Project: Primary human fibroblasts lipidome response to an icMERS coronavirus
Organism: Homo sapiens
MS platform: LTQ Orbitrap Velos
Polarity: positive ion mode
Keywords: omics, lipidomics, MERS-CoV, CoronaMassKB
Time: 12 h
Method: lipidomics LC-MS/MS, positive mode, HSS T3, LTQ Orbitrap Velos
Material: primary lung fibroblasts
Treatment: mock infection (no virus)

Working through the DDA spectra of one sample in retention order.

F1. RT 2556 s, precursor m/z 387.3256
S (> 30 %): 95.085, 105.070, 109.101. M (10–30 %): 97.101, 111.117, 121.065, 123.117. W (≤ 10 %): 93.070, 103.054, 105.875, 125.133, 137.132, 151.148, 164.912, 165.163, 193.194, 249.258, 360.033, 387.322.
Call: Fragment formulas: 109.101 C8H13+, 105.070 C8H9+, 95.085 C7H11+. Composition C26H43O2+; not identified further. Estimated probability 0.99.

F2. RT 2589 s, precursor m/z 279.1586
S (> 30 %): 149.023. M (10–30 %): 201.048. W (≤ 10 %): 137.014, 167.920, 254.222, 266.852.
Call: Ion C16H23O4+, likely [M+H]+ of C16H22O4; structure open. Estimated probability 0.96.
Candidates for C16H22O4 [M+H]+, with the chance of each: Diisobutyl phthalate, CC(C)COC(=O)c1ccccc1C(=O)OCC(C)C: 0.30; Octyl hydrogen phthalate, CCCCCCCCOC(=O)c1ccccc1C(=O)O: 0.06; Dibutyl phthalate, CCCCOC(=O)c1ccccc1C(=O)OCCCC: 0.05; something else: 0.59

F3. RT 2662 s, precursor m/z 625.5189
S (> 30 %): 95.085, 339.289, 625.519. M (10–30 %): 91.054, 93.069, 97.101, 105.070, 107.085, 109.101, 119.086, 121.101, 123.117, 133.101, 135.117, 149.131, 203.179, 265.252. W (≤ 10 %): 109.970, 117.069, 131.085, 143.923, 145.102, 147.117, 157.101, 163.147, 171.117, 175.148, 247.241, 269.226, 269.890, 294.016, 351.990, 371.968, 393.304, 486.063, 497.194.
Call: Peaks explained: 339.289 C21H39O3+, 121.101 C9H13+, 119.086 C9H11+, 95.085 C7H11+. Ion C41H69O4+, likely [M+H-H2O]+ of C41H70O5; structure open. Likely class: Glycerolipids. Estimated probability 0.97.

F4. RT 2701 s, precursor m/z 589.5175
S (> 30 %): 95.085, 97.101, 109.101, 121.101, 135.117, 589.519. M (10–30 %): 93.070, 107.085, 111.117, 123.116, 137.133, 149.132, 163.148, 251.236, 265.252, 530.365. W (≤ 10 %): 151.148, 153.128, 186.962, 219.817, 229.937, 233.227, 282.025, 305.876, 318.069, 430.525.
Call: Peaks explained: 135.117 C10H15+, 121.101 C9H13+, 111.117 C8H15+, 109.101 C8H13+, 97.101 C7H13+, 95.085 C7H11+. Ion C38H69O4+, likely [M+H-H2O]+ of C38H70O5; structure open. Estimated probability 0.93.

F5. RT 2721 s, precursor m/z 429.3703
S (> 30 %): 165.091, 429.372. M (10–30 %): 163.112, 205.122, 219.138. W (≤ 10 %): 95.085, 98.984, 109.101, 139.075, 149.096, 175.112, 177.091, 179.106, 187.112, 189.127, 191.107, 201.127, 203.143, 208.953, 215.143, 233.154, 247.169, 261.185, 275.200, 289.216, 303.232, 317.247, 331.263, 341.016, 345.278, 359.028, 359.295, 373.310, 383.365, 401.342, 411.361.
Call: Fragments: 165.091 C10H13O2+, 163.112 C11H15O+. Composition C29H49O2+; not identified further. Estimated probability 0.99.
Candidates for C29H48O2 [M+H]+, with the chance of each: Cc1c(C)c2c(c(C)c1O)C=CC(C)(CCCC(C)CCCC(C)CCCC(C)C)O2: 0.27; C=C(C)C(CCC(C)CCCC(C)C)CCC1(C)CCc2c(C)c(O)c(C)c(C)c2O1: 0.04; something else: 0.69

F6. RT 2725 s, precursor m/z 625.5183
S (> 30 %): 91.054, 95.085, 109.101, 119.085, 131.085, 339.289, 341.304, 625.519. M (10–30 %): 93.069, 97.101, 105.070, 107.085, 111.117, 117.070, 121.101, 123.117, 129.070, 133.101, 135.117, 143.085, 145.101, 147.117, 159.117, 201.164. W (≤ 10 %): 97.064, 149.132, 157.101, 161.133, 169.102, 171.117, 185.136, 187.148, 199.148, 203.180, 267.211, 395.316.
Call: Assigned ions: 341.304 C21H41O3+, 95.085 C7H11+, 91.054 C7H7+. Ion C41H69O4+, likely [M+H-H2O]+ of C41H70O5; structure open. Estimated probability 0.95.

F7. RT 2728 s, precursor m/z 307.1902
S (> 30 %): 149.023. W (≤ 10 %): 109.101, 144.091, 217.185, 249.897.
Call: Ion C18H27O4+, likely [M+H]+ of C18H26O4; structure open. Estimated probability 0.91.
Candidates for C18H26O4 [M+H]+, with the chance of each: Dipentyl phthalate, CCCCCOC(=O)c1ccccc1C(=O)OCCCCC: 0.30; something else: 0.70

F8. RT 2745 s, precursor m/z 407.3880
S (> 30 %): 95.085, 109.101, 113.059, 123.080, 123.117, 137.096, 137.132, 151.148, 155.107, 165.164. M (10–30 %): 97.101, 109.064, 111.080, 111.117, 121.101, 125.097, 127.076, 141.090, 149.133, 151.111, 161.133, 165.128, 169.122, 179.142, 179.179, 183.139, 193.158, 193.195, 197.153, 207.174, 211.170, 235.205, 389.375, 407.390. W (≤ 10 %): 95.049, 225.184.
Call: Assigned ions: 123.117 C9H15+, 113.059 C6H9O2+, 109.101 C8H13+. Composition C27H51O2+; not identified further. Estimated probability 0.94.
